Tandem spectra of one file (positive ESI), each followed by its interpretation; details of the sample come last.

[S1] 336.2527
**High (over 33%)** 336.2529 [C20H34NO3+ (precursor)]
**Mid (8 to 33%)** 95.0855 [C7H11+] 274.2160 [C18H28NO+ (loss of C2H6O2)] 292.2265 [C18H30NO2+ (loss of C2H4O)]
**Low (up to 8%)** 69.0701 [C5H9+] 79.0543 [C6H7+] 83.0492 [C5H7O+] 93.0699 [C7H9+] 109.1011 [C8H13+] 121.1011 [C9H13+] 124.0757 [C7H10NO+] 126.0915 [C7H12NO+] 139.1117 [C9H15O+] 199.1327 [C11H19O3+]
Call: Ion formula C20H34NO3+; adduct and structure open. Eluted at 238 s.

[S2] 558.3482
**High (over 33%)** 215.1279 [C11H19O4+]
**Mid (8 to 33%)** 89.0597 [C4H9O2+] 133.0859 259.1537 [C13H23O5+] 303.1795 [C15H27O6+]
**Low (up to 8%)** 73.0286 87.0441 97.1012 [C7H13+] 125.0961 [C8H13O+] 177.1121 197.1169 216.1313 347.2065 523.3124
Call: Ion C25H52NO12+, likely [M+NH4]+ of C25H48O12; structure open. Eluted at 243 s.
Structure candidates for C25H48O12 [M+NH4]+, most likely first: O=C(O)CCCCCCCC(=O)OCCOCCOCCOCCOCCOCCOCCOCCO (in silico) (13%); O=C(CCCCCCCC(=O)OCCOCCOCCOCCO)OCCOCCOCCOCCO (in silico) (9%); not listed (78%)

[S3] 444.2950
**High (over 33%)** 444.2958 [C23H42NO7+ (precursor)]
**Mid (8 to 33%)** 60.0812 [C3H10N+] 71.0858 [C5H11+] 85.0285 [C4H5O2+] 86.0965 [C5H12N+] 95.0855 [C7H11+] 99.0804 [C6H11O+] 109.0648 [C7H9O+] 144.1020 [C7H14NO2+] 155.1068 [C9H15O2+] 223.1694 [C14H23O2+] 253.1068 367.2119 [C20H31O6+ (loss of C3H11NO)] 426.2853 [C23H40NO6+ (loss of H2O)]
Call: Ion C23H42NO7+, likely [M+H]+ of C23H41NO7; structure open. Eluted at 240 s.

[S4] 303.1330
**High (over 33%)** 180.1019 [C10H14NO2+] 257.1283 [C15H17N2O2+ (loss of CH2O2)] 285.1229 [C16H17N2O3+ (loss of H2O)]
**Mid (8 to 33%)** 124.0757 [C7H10NO+] 243.1127 [C14H15N2O2+ (loss of C2H4O2)]
**Low (up to 8%)** 70.0654 81.0700 [C6H9+] 84.0808 86.0965 [C5H12N+] 120.0807 [C8H10N+] 138.0913 [C8H12NO+] 229.1335 [C14H17N2O+ (loss of C2H2O3)] 286.1262 303.1337 [C16H19N2O4+ (precursor)]
Call: Ion C16H19N2O4+, likely [M+H]+ of C16H18N2O4; structure open. Eluted at 234 s.
Structure candidates for C16H18N2O4 [M+H]+, most likely first: C=CC1=C(C)C(=CC2=C(C)C(CCC(=O)O)C(=O)N2)NC1=O (17%); not listed (83%)

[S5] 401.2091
**High (over 33%)** 99.0553 [C4H7N2O+] 125.0710 [C6H9N2O+] 137.0710 [C7H9N2O+]
**Mid (8 to 33%)** 200.1070 [C13H14NO+] 260.1280 [C15H18NO3+] 277.1431 [C16H21O4+] 384.1807 [C22H26NO5+ (loss of NH3)] 401.2075 [C22H29N2O5+ (precursor)]
**Low (up to 8%)** 86.0965 [C5H12N+] 108.0444 [C6H6NO+] 123.0554 [C6H7N2O+] 124.0757 [C7H10NO+] 231.1381 [C15H19O2+] 270.1120 [C16H16NO3+]
Call: Ion formula C22H29N2O5+; adduct and structure open. Eluted at 248 s.

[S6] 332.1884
**High (over 33%)** 81.0700 [C6H9+] 86.0965 95.0855 [C7H11+] 173.1325 [C13H17+] 191.1429 [C13H19O+] 199.1327 [C11H19O3+] 201.1272 [C14H17O+] 209.1537 [C13H21O2+] 219.1381 [C14H19O2+] 237.1484 [C14H21O3+ (loss of C2H9NOS)] 255.1589 [C14H23O4+ (loss of C2H7NS)] 315.1617 [C16H27O4S+ (loss of NH3)]
**Mid (8 to 33%)** 120.0809 149.1326 [C11H17+]
Call: Ion formula C16H30NO4S+; adduct and structure open. Eluted at 239 s.

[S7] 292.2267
**High (over 33%)** 292.2266 [C18H30NO2+ (precursor)]
**Mid (8 to 33%)** 274.2161 [C18H28NO+ (loss of H2O)]
**Low (up to 8%)** 70.0655 [C4H8N+] 81.0700 [C6H9+] 84.0809 [C5H10N+] 86.0965 [C5H12N+] 93.0699 [C7H9+] 95.0855 [C7H11+] 107.0857 [C8H11+] 137.0458 166.0864 [C9H12NO2+] 222.1086 231.1141 275.1953
Call: Ion formula C18H30NO2+; adduct and structure open. Eluted at 249 s.
Structure candidates for C18H29NO2 [M+H]+, most likely first: CC12CCC3C(CCC4NC(=O)CCC43C)C1CCC2O (14%); CC12CCC3C(CCC4C(=O)NCCC43C)C1CCC2O (11%); CC12CCC3C(CCC4NC(=O)CCC43C)C1CC(O)C2 (11%); not listed (64%)

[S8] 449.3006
**High (over 33%)** 204.1383 [C13H18NO+] 222.1490 [C13H20NO2+] 449.3012 [C25H41N2O5+ (precursor)]
**Mid (8 to 33%)** 86.0965 [C5H12N+]
**Low (up to 8%)** 69.0702 [C5H9+] 89.0597 130.0864 132.1019 [C6H14NO2+] 140.1069 [C8H14NO+] 149.0597 176.1432 182.1540 205.1418 223.1523
Call: Best ion formula, uncertain: C25H41N2O5+. Eluted at 242 s.

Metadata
Sample origin: Homo sapiens
MS platform: Q Exactive
Study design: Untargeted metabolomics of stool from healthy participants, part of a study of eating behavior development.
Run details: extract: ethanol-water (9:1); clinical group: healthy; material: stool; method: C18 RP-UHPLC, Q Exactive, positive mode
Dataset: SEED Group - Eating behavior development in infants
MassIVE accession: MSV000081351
